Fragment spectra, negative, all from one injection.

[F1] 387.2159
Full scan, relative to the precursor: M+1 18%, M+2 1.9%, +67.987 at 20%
(59.0139, 0.078) "C2H3O2-";
(163.1136, 0.035);
(179.1084, 0.163) "C11H15O2-";
(230.0927, 0.239);
(257.2281, 0.063) "C19H29- (C2H3NaO5 lost)";
(262.0827, 0.224);
(301.2179, 0.146);
(303.8043, 0.031);
(319.2069, 0.035);
(319.2285, 1.000);
(341.2105, 0.164) "C20H30NaO3- (CH2O2 lost)";
(387.2165, 0.201) "C21H32NaO5- (precursor)"
Annotation: The ion is C21H32NaO5-. Likely class: Fatty Acyls. Another ion of the same compound would help confirm this. Retention time: 549 s. Energy setting: 40.

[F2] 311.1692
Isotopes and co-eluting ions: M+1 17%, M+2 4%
(170.0048, 0.017);
(183.0126, 0.546) "C8H7O3S- (C9H20 lost)";
(311.1693, 1.000) "C17H27O3S- (precursor)"
Annotation: The ion is C17H27O3S-. Likely class: Benzene and substituted derivatives. Retention time: 553 s. Energy setting: 40.

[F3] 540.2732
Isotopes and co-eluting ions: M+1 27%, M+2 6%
(71.0504, 0.356) "C4H7O-";
(78.9592, 0.823) "O3P-";
(83.0505, 0.036);
(101.0247, 1.000) "C4H5O3-";
(109.0660, 0.076) "C7H9O-";
(115.0403, 0.113) "C5H7O3-";
(122.0020, 0.046) "C2H5NO3P-";
(133.1026, 0.098) "C10H13-";
(135.1186, 0.049) "C10H15-";
(140.0124, 0.288) "C2H7NO4P-";
(152.9963, 0.111) "C3H6O5P-";
(189.1648, 0.042) "C14H21-";
(196.0385, 0.305) "C5H11NO5P-";
(214.0492, 0.590) "C5H13NO6P-";
(281.2279, 0.289);
(325.2190, 0.069) "C22H29O2-";
(343.2288, 0.746);
(540.2736, 0.314) "C27H43NO8P- (precursor)"
Annotation: The ion is C27H43NO8P-. Likely class: Glycerophospholipids. Retention time: 554 s. Energy setting: 40.

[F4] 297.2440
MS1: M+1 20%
(155.1083, 0.051) "C9H15O2- (C9H18O lost)";
(157.0875, 0.006) "C8H13O3- (C10H20 lost)";
(171.1033, 0.010) "C9H15O3- (C9H18 lost)";
(183.0126, 0.020);
(279.2336, 0.067) "C18H31O2- (H2O lost)";
(297.2442, 1.000) "C18H33O3- (precursor)"
Annotation: The ion is C18H33O3-. Likely class: Fatty Acyls. Retention time: 555 s. Energy setting: 40.

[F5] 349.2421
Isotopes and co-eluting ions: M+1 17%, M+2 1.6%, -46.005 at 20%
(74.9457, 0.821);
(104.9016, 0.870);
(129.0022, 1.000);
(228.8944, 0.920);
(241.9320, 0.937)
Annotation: No confident match or formula. Retention time: 555 s. Energy setting: 40.

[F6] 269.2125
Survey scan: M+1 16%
(59.0139, 1.000) "C2H3O2-";
(269.2126, 0.838) "C16H29O3- (precursor)"
Annotation: The ion is C16H29O3-. Retention time: 556 s. Energy setting: 40.

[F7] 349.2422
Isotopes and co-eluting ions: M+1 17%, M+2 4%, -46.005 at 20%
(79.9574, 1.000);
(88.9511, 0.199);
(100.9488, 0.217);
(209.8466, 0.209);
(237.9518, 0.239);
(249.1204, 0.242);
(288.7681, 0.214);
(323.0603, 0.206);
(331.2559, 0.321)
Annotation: Unknown. Retention time: 563 s. Energy setting: 40.

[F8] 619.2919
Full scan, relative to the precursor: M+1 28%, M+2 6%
(59.0139, 0.042) "C2H3O2-";
(78.9592, 0.680) "O3P-";
(96.9698, 0.119) "H2O4P-";
(152.9963, 1.000) "C3H6O5P-";
(223.0017, 0.104) "C6H8O7P-";
(241.0123, 0.268) "C6H10O8P-";
(259.2433, 0.032);
(303.2336, 0.350) "C20H31O2-";
(315.0493, 0.190);
(619.2922, 0.828) "C29H48O12P- (precursor)"
Annotation: Level 3: LPI 20:4 | C29H49O12P | [M-H]-. Retention time: 566 s. Energy setting: 40.

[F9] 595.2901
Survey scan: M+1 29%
(78.9592, 0.666) "O3P-";
(96.9698, 0.122) "H2O4P-";
(152.9964, 1.000) "C3H6O5P-";
(223.0018, 0.121) "C6H8O7P-";
(241.0123, 0.260) "C6H10O8P-";
(279.2335, 0.804) "C18H31O2-";
(315.0493, 0.140);
(595.2907, 0.680) "C27H48O12P- (precursor)"
Annotation: [M-H]- of LPI 18:2, C27H49O12P (rule-based lipid annotation). Retention time: 566 s. Energy setting: 40.

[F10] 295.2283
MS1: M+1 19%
(59.0139, 1.000) "C2H3O2-";
(295.2284, 0.810) "C18H31O3- (precursor)"
Annotation: Likely formula C18H32O3 ([M-H]-, ion C18H31O3-). Likely class: Fatty Acyls. Retention time: 566 s. Energy setting: 40.

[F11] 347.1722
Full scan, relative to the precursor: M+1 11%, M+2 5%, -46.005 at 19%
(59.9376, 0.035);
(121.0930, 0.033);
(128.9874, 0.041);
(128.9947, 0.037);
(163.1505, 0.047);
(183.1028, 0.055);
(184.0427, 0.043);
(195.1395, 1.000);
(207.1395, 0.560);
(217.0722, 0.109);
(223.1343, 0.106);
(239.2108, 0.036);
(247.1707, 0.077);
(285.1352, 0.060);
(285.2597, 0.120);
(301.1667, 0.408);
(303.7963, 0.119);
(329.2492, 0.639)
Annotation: No confident match or formula. Retention time: 567 s. Energy setting: 40.

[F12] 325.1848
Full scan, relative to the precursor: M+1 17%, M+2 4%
(170.0047, 0.019);
(183.0126, 0.556) "C8H7O3S- (C10H22 lost)";
(325.1850, 1.000) "C18H29O3S- (precursor)"
Annotation: Likely formula C18H30O3S ([M-H]-, ion C18H29O3S-). Retention time: 568 s. Energy setting: 40.
Structure candidates for C18H30O3S [M-H]-, most likely first: 17% 4-dodecan-3-ylbenzenesulfonic acid, CCCCCCCCCC(CC)c1ccc(S(=O)(=O)O)cc1; 12% 4-dodecan-6-ylbenzenesulfonic acid, CCCCCCC(CCCCC)c1ccc(S(=O)(=O)O)cc1; 6% 4-dodecan-2-ylbenzenesulfonic acid, CCCCCCCCCCC(C)c1ccc(S(=O)(=O)O)cc1; 5% Dodecylbenzenesulfonic acid, CCCCCCCCCCCCc1ccc(S(=O)(=O)O)cc1; 60% other

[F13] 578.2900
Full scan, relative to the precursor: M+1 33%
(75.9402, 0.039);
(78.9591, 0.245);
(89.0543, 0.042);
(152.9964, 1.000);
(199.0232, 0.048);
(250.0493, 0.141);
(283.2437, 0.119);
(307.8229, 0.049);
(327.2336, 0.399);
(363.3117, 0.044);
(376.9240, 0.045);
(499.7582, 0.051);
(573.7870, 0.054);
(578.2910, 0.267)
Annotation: No annotation. Retention time: 571 s. Energy setting: 40.

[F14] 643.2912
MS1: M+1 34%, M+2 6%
(59.0139, 0.036) "C2H3O2-";
(78.9592, 0.768) "O3P-";
(96.9698, 0.160) "H2O4P-";
(152.9963, 0.571) "C3H6O5P-";
(241.0122, 0.360) "C6H10O8P-";
(283.2436, 0.067) "C21H31-";
(315.0492, 0.104);
(327.2336, 0.190);
(463.2267, 0.051) "C25H36O6P- (C6H12O6 lost)";
(643.2920, 1.000) "C31H48O12P- (precursor)"
Annotation: Fragments are those of a lysophosphatidylinositol. Mass fits LPI 22:6, C31H49O12P, as [M-H]-. Retention time: 572 s. Energy setting: 40.

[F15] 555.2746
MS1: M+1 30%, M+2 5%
(59.0139, 0.109) "C2H3O2-";
(78.9592, 0.666) "O3P-";
(96.9698, 0.053) "H2O4P-";
(152.9964, 1.000) "C3H6O5P-";
(171.0069, 0.058) "C3H8O6P-";
(227.0331, 0.106) "C6H12O7P-";
(229.1966, 0.040);
(245.0435, 0.056) "C6H14O8P-";
(283.2436, 0.252) "C21H31-";
(327.2337, 0.703);
(555.2751, 0.765) "C28H44O9P- (precursor)"
Annotation: [M-H]- of LPG 22:6, C28H45O9P (rule-based lipid annotation). Retention time: 573 s. Energy setting: 40.

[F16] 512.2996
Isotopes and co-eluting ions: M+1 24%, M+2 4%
(78.9592, 0.154) "O3P-";
(224.0695, 0.073) "C7H15NO5P-";
(227.2021, 1.000) "C14H27O2-";
(452.2791, 0.811) "C21H43NO7P- (C2H4O2 lost)"
Annotation: Fragments are those of a lysophosphatidylcholine. Mass fits LPC 14:0, C22H46NO7P, as [M+HCOO]-. Retention time: 573 s. Energy setting: 40.

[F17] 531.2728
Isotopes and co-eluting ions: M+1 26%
(59.0139, 0.073) "C2H3O2-";
(70.0299, 0.090);
(71.0504, 0.106) "C4H7O-";
(78.9592, 0.396) "O3P-";
(87.0566, 0.049);
(146.0828, 0.741);
(152.9964, 0.579) "C3H6O5P-";
(208.9768, 0.046);
(217.1199, 0.139);
(227.0332, 0.071) "C6H12O7P-";
(245.0436, 0.031);
(259.2440, 0.056) "C19H31-";
(277.1231, 0.662);
(303.2336, 1.000) "C20H31O2-";
(303.7939, 0.043);
(303.8107, 0.034);
(531.2734, 0.605) "C26H44O9P- (precursor)"
Annotation: LPG 20:4, C26H45O9P, [M-H]-; lysophosphatidylglycerol by its class-specific fragments. Retention time: 575 s. Energy setting: 40.

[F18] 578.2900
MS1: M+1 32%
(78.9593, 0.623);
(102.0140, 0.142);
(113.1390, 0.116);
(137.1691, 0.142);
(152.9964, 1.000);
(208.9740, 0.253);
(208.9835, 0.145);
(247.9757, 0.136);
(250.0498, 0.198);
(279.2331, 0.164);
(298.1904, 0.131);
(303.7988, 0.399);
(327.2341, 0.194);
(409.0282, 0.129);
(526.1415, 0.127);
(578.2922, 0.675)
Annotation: Unknown. Retention time: 576 s. Energy setting: 40.

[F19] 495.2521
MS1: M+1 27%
(59.0139, 0.105) "C2H3O2-";
(78.9592, 0.149) "O3P-";
(110.9856, 0.114) "CH4O4P-";
(167.0120, 0.038);
(185.0224, 0.147) "C4H10O6P-";
(229.1965, 0.061) "C17H25-";
(283.2436, 0.437) "C21H31-";
(327.2337, 1.000);
(495.2518, 0.071) "C26H40O7P- (precursor)"
Annotation: The ion is C26H40O7P-. Another ion of the same compound would help confirm this. Retention time: 576 s. Energy setting: 40.

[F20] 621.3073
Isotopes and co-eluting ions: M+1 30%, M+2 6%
(78.9592, 0.748) "O3P-";
(96.9698, 0.128) "H2O4P-";
(152.9963, 1.000) "C3H6O5P-";
(171.0069, 0.037);
(223.0018, 0.109) "C6H8O7P-";
(241.0124, 0.262) "C6H10O8P-";
(305.2492, 0.562) "C20H33O2-";
(315.0492, 0.154);
(621.3078, 0.710) "C29H50O12P- (precursor)"
Annotation: LPI 20:3, C29H51O12P, [M-H]-; lysophosphatidylinositol by its class-specific fragments. Retention time: 577 s. Energy setting: 40.

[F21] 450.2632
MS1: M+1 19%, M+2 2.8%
(78.9592, 0.208) "O3P-";
(140.0123, 0.059) "C2H7NO4P-";
(196.0385, 0.095) "C5H11NO5P-";
(253.2178, 1.000) "C16H29O2- (C5H12NO5P lost)";
(450.2634, 0.194) "C21H41NO7P- (precursor)"
Annotation: lysophosphatidylethanolamine; LPE 16:1; C21H42NO7P; [M-H]-. Retention time: 578 s. Energy setting: 40.

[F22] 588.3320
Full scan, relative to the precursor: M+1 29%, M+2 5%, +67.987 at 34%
(59.0139, 0.041) "C2H3O2-";
(78.9592, 0.089) "O3P-";
(168.0437, 0.032);
(242.0804, 0.062) "C7H17NO6P-";
(259.2435, 0.058) "C19H31-";
(303.2336, 1.000) "C20H31O2-";
(528.3103, 0.328) "C27H47NO7P- (C2H4O2 lost)"
Annotation: [M+HCOO]- of LPC 20:4, C28H50NO7P (rule-based lipid annotation). Retention time: 581 s. Energy setting: 40.

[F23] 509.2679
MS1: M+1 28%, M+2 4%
(59.0139, 0.057);
(78.9592, 0.131) "O3P-";
(125.0013, 0.064) "C2H6O4P-";
(181.0278, 0.032) "C5H10O5P-";
(199.0381, 0.116) "C5H12O6P-";
(229.1965, 0.062) "C17H25-";
(283.2436, 0.417) "C21H31-";
(327.2337, 1.000);
(509.2677, 0.064) "C27H42O7P- (precursor)"
Annotation: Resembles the [M-H]- spectrum of LPG 22:6 (m/z 555.2728); the precursor differs by -CH2O2. That gives C27H43O7P ([M-H]-). Treat the relationship as a lead only. Retention time: 581 s. Energy setting: 40.

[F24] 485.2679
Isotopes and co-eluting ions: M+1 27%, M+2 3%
(59.0139, 0.061) "C2H3O2-";
(78.9592, 0.113) "O3P-";
(125.0013, 0.057) "C2H6O4P-";
(199.0382, 0.073) "C5H12O6P-";
(259.2433, 0.065) "C19H31-";
(303.2336, 1.000) "C20H31O2- (C5H11O5P lost)";
(485.2686, 0.056) "C25H42O7P- (precursor)"
Annotation: Likely formula C25H43O7P ([M-H]-, ion C25H42O7P-). Likely class: Glycerophospholipids. Retention time: 583 s. Energy setting: 40.
Structure candidates for C25H43O7P [M-H]-, most likely first: 10% CCCCCC=CCC=CCC=CCC=CCCCC(=O)OCC(O)COP(=O)(O)OCC (in silico); 7% CCCCCC=CCC=CCC=CCC=CCCCC(=O)OC(CO)COP(=O)(O)OCC (in silico); 83% other

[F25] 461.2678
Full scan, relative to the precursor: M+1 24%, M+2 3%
(78.9592, 0.039);
(279.2334, 1.000) "C18H31O2- (C5H11O5P lost)";
(461.2679, 0.056) "C23H42O7P- (precursor)"
Annotation: Likely formula C23H43O7P ([M-H]-, ion C23H42O7P-). Likely class: Glycerophospholipids. Retention time: 583 s. Energy setting: 40.
Structure candidates for C23H43O7P [M-H]-, most likely first: 50% CCCCCC=CCC=CCCCCCCCC(=O)OCC(O)COP(=O)(O)OCC; 4% CCCCCC=CCC=CCCCCCCCC(=O)OC(CO)COP(=O)(O)OCC (in silico); 46% other

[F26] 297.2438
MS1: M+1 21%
(59.0139, 1.000) "C2H3O2-";
(251.2384, 0.047) "C17H31O- (CH2O2 lost)";
(297.2441, 0.871) "C18H33O3- (precursor)"
Annotation: The ion is C18H33O3-. Likely class: Fatty Acyls. Retention time: 583 s. Energy setting: 40.

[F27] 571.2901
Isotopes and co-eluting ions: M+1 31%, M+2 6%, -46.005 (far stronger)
(78.9592, 0.605) "O3P-";
(96.9698, 0.155) "H2O4P-";
(152.9963, 0.713) "C3H6O5P-";
(241.0123, 0.409) "C6H10O8P-";
(255.2334, 1.000) "C16H31O2-";
(315.0493, 0.111) "C9H16O10P-";
(391.2264, 0.052) "C19H36O6P- (C6H12O6 lost)";
(571.2908, 0.839) "C25H48O12P- (precursor)"
Annotation: lysophosphatidylinositol; LPI 16:0; C25H49O12P; [M-H]-. Retention time: 583 s. Energy setting: 40.

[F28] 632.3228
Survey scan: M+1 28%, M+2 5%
(59.0139, 0.077) "C2H3O2-";
(78.9592, 0.755) "O3P-";
(112.9859, 0.258) "C2H2NaO4-";
(122.0017, 0.038);
(140.0123, 0.152);
(152.9963, 0.486);
(196.0384, 0.336);
(214.0494, 0.068);
(238.0494, 0.032);
(259.2426, 0.090);
(268.0595, 0.179);
(303.2334, 1.000);
(500.2790, 0.733);
(542.2901, 0.110);
(572.3013, 0.030);
(632.3235, 0.725) "C28H52NNaO11P- (precursor)"
Annotation: The ion is C28H52NNaO11P-. Another ion of the same compound would help confirm this. Retention time: 583 s. Energy setting: 40.

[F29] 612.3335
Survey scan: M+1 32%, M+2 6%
(59.0139, 0.042) "C2H3O2-";
(78.9592, 0.310) "O3P-";
(152.9964, 0.052) "C3H6O5P-";
(168.0436, 0.054) "C4H11NO4P-";
(224.0698, 0.162) "C7H15NO5P-";
(242.0803, 0.064) "C7H17NO6P-";
(283.2436, 0.225) "C21H31-";
(327.2337, 0.760);
(552.3101, 1.000) "C29H47NO7P- (C2H4O2 lost)"
Annotation: lysophosphatidylcholine; LPC 22:6; C30H50NO7P; [M+HCOO]-. Retention time: 584 s. Energy setting: 40.

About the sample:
Organism or sample type: Homo sapiens
Acquired on: Thermo Q Exactive HF-X Orbitrap
Sample metadata: material: monocytes (cultured cells); treatment: beta-glucan plus physiologic carbon sources; method: reversed phase C18, negative mode; chromatography: Reversed phase; ACQUITY UPLC BEH C18 (100 x 2.1mm,1.7um); sample source: Cultured cells
Dataset: Lactate activates trained immunity by fueling the tricarboxylic acid cycle and regulating histone lactylation
Repository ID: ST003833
